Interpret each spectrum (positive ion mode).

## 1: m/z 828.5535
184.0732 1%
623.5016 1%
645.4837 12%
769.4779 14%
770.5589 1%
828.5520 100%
Ion C46H80NNaO8P+, likely [M+Na]+ of C46H80NO8P; structure open. Class: Glycerophospholipids. Eluted at 5.9 min.
Assigned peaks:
- 828.5520 C46H80NNaO8P+ precursor
- 769.4779 C43H71NaO8P+ (C3H9N lost)

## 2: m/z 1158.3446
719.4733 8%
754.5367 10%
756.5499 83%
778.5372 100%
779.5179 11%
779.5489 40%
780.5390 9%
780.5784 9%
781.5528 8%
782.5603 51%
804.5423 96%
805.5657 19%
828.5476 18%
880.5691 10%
No annotation. Eluted at 6.0 min.

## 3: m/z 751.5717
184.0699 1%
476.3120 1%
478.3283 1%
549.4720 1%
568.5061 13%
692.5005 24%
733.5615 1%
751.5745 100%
Lipid SM 36:2;O2 (C41H81N2O6P, [M+Na]+); chains and positions are not fixed. Eluted at 6.1 min.
Assigned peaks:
- 751.5745 C41H81N2NaO6P+ precursor
- 733.5615 C41H79N2NaO5P+ (H2O lost)
- 692.5005 C38H72NNaO6P+ (C3H9N lost)

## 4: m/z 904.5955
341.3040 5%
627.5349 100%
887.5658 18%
Ion C47H87NO13P+, likely [M+NH4]+ of C47H83O13P; structure open. Class: Glycerophospholipids. Eluted at 6.1 min.
Assigned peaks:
- 887.5658 C47H84O13P+ (NH3 lost)
- 627.5349 C41H71O4+
- 341.3040 C21H41O3+

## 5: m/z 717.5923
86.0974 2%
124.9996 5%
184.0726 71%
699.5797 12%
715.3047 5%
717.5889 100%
Fragments are those of a sphingomyelin. Mass fits SM 35:1;O2, C40H81N2O6P, as [M+H]+. Eluted at 6.2 min.
Assigned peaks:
- 717.5889 C40H82N2O6P+ precursor
- 699.5797 C40H80N2O5P+ (H2O lost)
- 184.0726 C5H15NO4P+
- 124.9996 C2H6O4P+

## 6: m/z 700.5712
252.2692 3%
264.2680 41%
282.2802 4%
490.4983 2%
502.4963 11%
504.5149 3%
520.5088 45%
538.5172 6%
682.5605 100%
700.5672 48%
Level 3: HexCer 18:1;O2/16:0 | C40H77NO8 | [M+H]+. Double-bond positions are not determined. Eluted at 6.3 min.
Assigned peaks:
- 700.5672 C40H78NO8+ precursor
- 682.5605 C40H76NO7+ (H2O lost)
- 538.5172 C34H68NO3+
- 520.5088 C34H66NO2+
- 502.4963 C34H64NO+
- 282.2802 C18H36NO+
- 264.2680 C18H34N+

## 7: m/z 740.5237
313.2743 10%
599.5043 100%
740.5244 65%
The ion is C41H75NO8P+. Eluted at 6.4 min.
Assigned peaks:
- 740.5244 C41H75NO8P+ precursor
- 599.5043 C39H67O4+
- 313.2743 C19H37O3+

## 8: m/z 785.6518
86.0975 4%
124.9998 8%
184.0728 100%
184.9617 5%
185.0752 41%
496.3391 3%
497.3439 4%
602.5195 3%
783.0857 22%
Lipid: SM 40:2;O2 (C45H89N2O6P, [M+H]+). Eluted at 6.4 min.
Assigned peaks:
- 184.0728 C5H15NO4P+
- 124.9998 C2H6O4P+

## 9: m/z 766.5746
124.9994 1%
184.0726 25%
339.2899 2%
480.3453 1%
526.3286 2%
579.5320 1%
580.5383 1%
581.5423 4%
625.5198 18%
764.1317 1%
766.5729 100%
ether phosphatidylcholine; PC O-36:5; C44H80NO7P; [M+H]+. Only the total of carbons and double bonds is known. Eluted at 6.6 min.
Assigned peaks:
- 766.5729 C44H81NO7P+ precursor
- 526.3286 C28H49NO6P+
- 339.2899 C21H39O3+
- 184.0726 C5H15NO4P+

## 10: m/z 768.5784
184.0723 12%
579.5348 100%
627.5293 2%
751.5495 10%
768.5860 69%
PG 34:0, C40H79O10P, [M+NH4]+; phosphatidylglycerol (or its isomer BMP) by its class-specific fragments. Eluted at 6.6 min.
Assigned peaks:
- 751.5495 C40H80O10P+ (NH3 lost)
- 579.5348 C37H71O4+

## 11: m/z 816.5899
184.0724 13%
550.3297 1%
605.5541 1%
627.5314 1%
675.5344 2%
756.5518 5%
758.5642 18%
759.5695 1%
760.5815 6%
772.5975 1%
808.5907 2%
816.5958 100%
Level 3: PC O-40:8 | C48H82NO7P | [M+H]+. Only the total of carbons and double bonds is known. Eluted at 6.6 min.
Assigned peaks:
- 816.5958 C48H83NO7P+ precursor
- 758.5642 C46H79O6P+•
- 627.5314 C41H71O4+
- 184.0724 C5H15NO4P+

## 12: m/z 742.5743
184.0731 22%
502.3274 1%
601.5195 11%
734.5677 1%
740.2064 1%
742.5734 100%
Level 3: PC O-34:3 | C42H80NO7P | [M+H]+. Only the total of carbons and double bonds is known. Eluted at 6.6 min.
Assigned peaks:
- 742.5734 C42H81NO7P+ precursor
- 601.5195 C39H69O4+
- 184.0731 C5H15NO4P+

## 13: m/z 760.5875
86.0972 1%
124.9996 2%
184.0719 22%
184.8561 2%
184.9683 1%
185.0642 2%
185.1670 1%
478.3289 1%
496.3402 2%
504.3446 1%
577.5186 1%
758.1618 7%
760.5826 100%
[M+H]+ of PC 34:1, C42H82NO8P (rule-based lipid annotation). Only the total of carbons and double bonds is known. Eluted at 6.6 min.
Assigned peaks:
- 760.5826 C42H83NO8P+ precursor
- 577.5186 C37H69O4+
- 504.3446 C26H51NO6P+
- 496.3402 C24H51NO7P+
- 184.0719 C5H15NO4P+
- 124.9996 C2H6O4P+
- 86.0972 C5H12N+

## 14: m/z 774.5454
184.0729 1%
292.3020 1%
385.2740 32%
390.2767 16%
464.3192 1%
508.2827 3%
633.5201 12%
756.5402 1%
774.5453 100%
Ion C45H77NO7P+, likely [M+H]+ of C45H76NO7P; structure open. Class: Glycerophospholipids. Eluted at 6.7 min.
Assigned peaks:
- 774.5453 C45H77NO7P+ precursor
- 508.2827 C27H43NO6P+
- 385.2740 C25H37O3+

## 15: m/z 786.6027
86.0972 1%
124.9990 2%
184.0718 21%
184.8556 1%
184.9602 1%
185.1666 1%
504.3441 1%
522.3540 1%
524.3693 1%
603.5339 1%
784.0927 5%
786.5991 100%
Lipid: PC 36:2 (C44H84NO8P, [M+H]+). Only the total of carbons and double bonds is known. Eluted at 6.8 min.
Assigned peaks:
- 786.5991 C44H85NO8P+ precursor
- 522.3540 C26H53NO7P+
- 184.0718 C5H15NO4P+
- 124.9990 C2H6O4P+
- 86.0972 C5H12N+

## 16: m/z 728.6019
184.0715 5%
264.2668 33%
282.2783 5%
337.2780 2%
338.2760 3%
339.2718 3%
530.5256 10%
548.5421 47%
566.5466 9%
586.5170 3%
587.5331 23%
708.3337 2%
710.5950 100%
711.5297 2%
Lipid: HexCer 18:1;O2/18:0 (C42H81NO8, [M+H]+). Eluted at 6.9 min.
Assigned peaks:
- 710.5950 C42H80NO7+ (H2O lost)
- 566.5466 C36H72NO3+
- 548.5421 C36H70NO2+
- 530.5256 C36H68NO+
- 282.2783 C18H36NO+
- 264.2668 C18H34N+

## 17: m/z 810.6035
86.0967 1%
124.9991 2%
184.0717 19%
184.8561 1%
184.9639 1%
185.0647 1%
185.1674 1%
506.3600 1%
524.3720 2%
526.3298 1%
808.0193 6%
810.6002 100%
[M+H]+ of PC 38:4, C46H84NO8P (rule-based lipid annotation). Only the total of carbons and double bonds is known. Eluted at 6.9 min.
Assigned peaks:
- 810.6002 C46H85NO8P+ precursor
- 526.3298 C28H49NO6P+
- 524.3720 C26H55NO7P+
- 184.0717 C9H12O4+•
- 124.9991 C2H6O4P+
- 86.0967 C5H12N+

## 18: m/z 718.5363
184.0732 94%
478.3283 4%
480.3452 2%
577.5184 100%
The ion is C39H77NO8P+. Class: Glycerophospholipids. Eluted at 6.9 min.
Assigned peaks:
- 577.5184 C37H69O4+
- 184.0732 C5H15NO4P+

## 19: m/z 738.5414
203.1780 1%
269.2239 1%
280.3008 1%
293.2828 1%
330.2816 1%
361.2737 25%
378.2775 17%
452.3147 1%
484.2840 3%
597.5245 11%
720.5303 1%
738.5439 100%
Ion C42H77NO7P+, likely [M+H]+ of C42H76NO7P; structure open. Class: Glycerophospholipids. Eluted at 6.9 min.
Assigned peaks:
- 738.5439 C42H77NO7P+ precursor
- 597.5245 C40H69O3+
- 484.2840 C25H43NO6P+
- 361.2737 C23H37O3+
- 293.2828 C20H37O+
- 280.3008 C19H38N+
- 203.1780 C15H23+

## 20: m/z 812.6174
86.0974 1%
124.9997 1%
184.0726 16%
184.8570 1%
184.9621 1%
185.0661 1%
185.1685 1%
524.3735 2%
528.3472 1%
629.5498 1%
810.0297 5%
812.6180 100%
Lipid: PC 38:3 (C46H86NO8P, [M+H]+). Only the total of carbons and double bonds is known. Eluted at 7.1 min.
Assigned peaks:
- 812.6180 C46H87NO8P+ precursor
- 528.3472 C28H51NO6P+
- 524.3735 C26H55NO7P+
- 184.0726 C5H15NO4P+
- 124.9997 C2H6O4P+
- 86.0974 C5H12N+

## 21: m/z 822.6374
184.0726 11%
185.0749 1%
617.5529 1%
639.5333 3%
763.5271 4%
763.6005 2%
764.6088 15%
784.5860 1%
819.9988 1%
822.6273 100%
Level 3: PC O-40:5 | C48H88NO7P | [M+H]+. Only the total of carbons and double bonds is known. Eluted at 7.1 min.
Assigned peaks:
- 822.6273 C48H89NO7P+ precursor
- 764.6088 C46H85O6P+•
- 763.6005 C46H84O6P+ (C2H5NO lost)
- 617.5529 C40H73O4+
- 184.0726 C5H15NO4P+

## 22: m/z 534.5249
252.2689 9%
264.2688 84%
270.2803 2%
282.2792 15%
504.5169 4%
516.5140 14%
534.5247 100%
The ion is C35H68NO2+. Class: Sphingolipids. Eluted at 7.2 min.
Assigned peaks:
- 534.5247 C35H68NO2+ precursor
- 516.5140 C35H66NO+ (H2O lost)
- 282.2792 C18H36NO+
- 264.2688 C18H34N+
- 252.2689 C17H34N+

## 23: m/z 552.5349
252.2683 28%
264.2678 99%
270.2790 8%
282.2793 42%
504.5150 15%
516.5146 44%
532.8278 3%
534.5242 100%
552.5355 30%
Fragments are those of a ceramide. Mass fits Cer 18:1;O2/17:0, C35H69NO3, as [M+H]+. Eluted at 7.2 min.
Assigned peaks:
- 552.5355 C35H70NO3+ precursor
- 534.5242 C35H68NO2+ (H2O lost)
- 516.5146 C35H66NO+ (2 H2O lost)
- 504.5150 C34H66NO+ (CH4O2 lost)
- 282.2793 C18H36NO+
- 270.2790 C17H36NO+
- 264.2678 C18H34N+
- 252.2683 C17H34N+

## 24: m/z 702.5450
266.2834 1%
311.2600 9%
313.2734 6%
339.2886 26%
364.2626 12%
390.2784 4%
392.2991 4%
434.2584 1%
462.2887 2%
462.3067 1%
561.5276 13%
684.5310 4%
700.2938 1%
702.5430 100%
Ion C39H77NO7P+, likely [M+H]+ of C39H76NO7P; structure open. Class: Glycerophospholipids. Eluted at 7.2 min.
Assigned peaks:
- 702.5430 C39H77NO7P+ precursor
- 684.5310 C39H75NO6P+ (H2O lost)
- 390.2784 C20H41NO4P+
- 339.2886 C21H39O3+
- 313.2734 C19H37O3+
- 311.2600 C22H33N+•
- 266.2834 C18H36N+

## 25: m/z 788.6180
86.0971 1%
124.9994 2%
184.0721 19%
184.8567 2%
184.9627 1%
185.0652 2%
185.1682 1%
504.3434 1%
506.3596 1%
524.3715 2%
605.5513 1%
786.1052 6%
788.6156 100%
[M+H]+ of PC 36:1, C44H86NO8P (rule-based lipid annotation). Only the total of carbons and double bonds is known. Eluted at 7.2 min.
Assigned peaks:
- 788.6156 C44H87NO8P+ precursor
- 524.3715 C26H55NO7P+
- 504.3434 C26H51NO6P+
- 184.0721 C5H15NO4P+
- 124.9994 C2H6O4P+
- 86.0971 C5H12N+

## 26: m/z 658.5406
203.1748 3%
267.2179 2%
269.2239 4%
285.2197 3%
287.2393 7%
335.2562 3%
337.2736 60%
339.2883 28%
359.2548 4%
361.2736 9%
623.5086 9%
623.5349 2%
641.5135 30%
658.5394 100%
DG 38:6, C41H68O5, [M+NH4]+; diacylglycerol by its class-specific fragments. Eluted at 7.3 min.
Assigned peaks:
- 658.5394 C41H72NO5+ precursor
- 641.5135 C41H69O5+ (NH3 lost)
- 361.2736 C23H37O3+
- 339.2883 C21H39O3+
- 337.2736 C21H37O3+
- 335.2562 C21H35O3+
- 285.2197 C20H29O+

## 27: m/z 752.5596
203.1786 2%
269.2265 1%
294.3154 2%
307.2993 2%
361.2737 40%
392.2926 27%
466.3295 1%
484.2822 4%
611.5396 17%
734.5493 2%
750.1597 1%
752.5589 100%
Lipid PE O-38:5 (C43H78NO7P, [M+H]+); chains and positions are not fixed. Eluted at 7.4 min.
Assigned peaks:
- 752.5589 C43H79NO7P+ precursor
- 734.5493 C43H77NO6P+ (H2O lost)
- 611.5396 C41H71O3+
- 484.2822 C25H43NO6P+
- 361.2737 C23H37O3+
- 307.2993 C21H39O+
- 294.3154 C20H40N+

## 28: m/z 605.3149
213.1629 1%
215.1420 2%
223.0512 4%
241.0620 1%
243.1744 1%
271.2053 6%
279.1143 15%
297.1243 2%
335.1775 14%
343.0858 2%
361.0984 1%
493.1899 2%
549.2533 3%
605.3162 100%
Level 3: C33H50O6P2 | [M+H]+ | Bis (2,4-di-tert-butylphenyl) pentaerythritol diphosphite or isomer | CC(C)(C)c1ccc(OP2OCC3(CO2)COP(Oc2ccc(C(C)(C)C)cc2C(C)(C)C)OC3)c(C(C)(C)C)c1. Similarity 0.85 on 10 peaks. Eluted at 7.5 min.
Assigned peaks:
- 605.3162 C33H51O6P2+ precursor
- 335.1775 C19H28O3P+
- 279.1143 C15H20O3P+
- 271.2053 C19H27O+
- 243.1744 C17H23O+
- 223.0512 C11H12O3P+
- 215.1420 C15H19O+
- 213.1629 C16H21+

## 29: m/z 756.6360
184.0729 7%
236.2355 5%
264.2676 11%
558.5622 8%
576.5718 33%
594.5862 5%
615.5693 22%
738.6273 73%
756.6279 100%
Ion C44H86NO8+, likely [M+H]+ of C44H85NO8; structure open. Class: Sphingolipids. Eluted at 7.5 min.
Assigned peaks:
- 756.6279 C44H86NO8+ precursor
- 738.6273 C44H84NO7+ (H2O lost)
- 615.5693 C41H75O3+
- 576.5718 C38H74NO2+
- 558.5622 C38H72NO+
- 264.2676 C18H34N+
- 236.2355 C16H30N+

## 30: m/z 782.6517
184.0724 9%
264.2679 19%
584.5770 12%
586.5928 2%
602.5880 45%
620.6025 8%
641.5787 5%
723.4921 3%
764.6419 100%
Ion C46H88NO8+, likely [M+H]+ of C46H87NO8; structure open. Class: Sphingolipids. Eluted at 7.5 min.
Assigned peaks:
- 764.6419 C46H86NO7+ (H2O lost)
- 602.5880 C40H76NO2+
- 584.5770 C40H74NO+
- 264.2679 C18H34N+

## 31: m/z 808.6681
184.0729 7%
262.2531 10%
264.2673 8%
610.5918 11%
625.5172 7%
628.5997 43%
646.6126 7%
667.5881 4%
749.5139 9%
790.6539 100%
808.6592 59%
Ion C48H90NO8+, likely [M+H]+ of C48H89NO8; structure open. Class: Sphingolipids. Eluted at 7.6 min.
Assigned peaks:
- 808.6592 C48H90NO8+ precursor
- 790.6539 C48H88NO7+ (H2O lost)
- 646.6126 C42H80NO3+
- 628.5997 C42H78NO2+
- 610.5918 C42H76NO+
- 264.2673 C18H34N+
- 262.2531 C18H32N+

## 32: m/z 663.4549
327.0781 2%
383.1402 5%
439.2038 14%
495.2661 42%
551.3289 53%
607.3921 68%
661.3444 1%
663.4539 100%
C42H63O4P, seen as [M+H]+. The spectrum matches Tris(2,4-di-tert-butylphenyl)phosphate, CC(C)(C)c1ccc(OP(=O)(Oc2ccc(C(C)(C)C)cc2C(C)(C)C)Oc2ccc(C(C)(C)C)cc2C(C)(C)C)c(C(C)(C)C)c1 (MSI level 2). A positional isomer or stereoisomer could give the same spectrum. Belongs to Organic phosphoric acids and derivatives. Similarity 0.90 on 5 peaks. Eluted at 7.6 min.
Assigned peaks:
- 663.4539 C42H64O4P+ precursor
- 607.3921 C38H56O4P+ (C4H8 lost)
- 551.3289 C34H48O4P+
- 495.2661 C30H40O4P+
- 439.2038 C26H32O4P+
- 383.1402 C22H24O4P+

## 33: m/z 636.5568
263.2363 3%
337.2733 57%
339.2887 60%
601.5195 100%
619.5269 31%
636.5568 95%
Head-group and chain ions give diacylglycerol: DG 18:1_18:2, C39H70O5, [M+NH4]+. Eluted at 7.8 min.
Assigned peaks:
- 636.5568 C39H74NO5+ precursor
- 619.5269 C39H71O5+ (NH3 lost)
- 601.5195 C39H69O4+ (H2O + NH3 lost)
- 339.2887 C21H39O3+
- 337.2733 C21H37O3+

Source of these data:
Source: Mus musculus
Study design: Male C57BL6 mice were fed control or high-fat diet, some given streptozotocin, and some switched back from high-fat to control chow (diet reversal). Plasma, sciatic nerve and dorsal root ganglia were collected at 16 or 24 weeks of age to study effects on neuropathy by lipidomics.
This injection: treatment: control diet; time: 16 weeks of age; strain: C57BL/6; material: plasma
Study: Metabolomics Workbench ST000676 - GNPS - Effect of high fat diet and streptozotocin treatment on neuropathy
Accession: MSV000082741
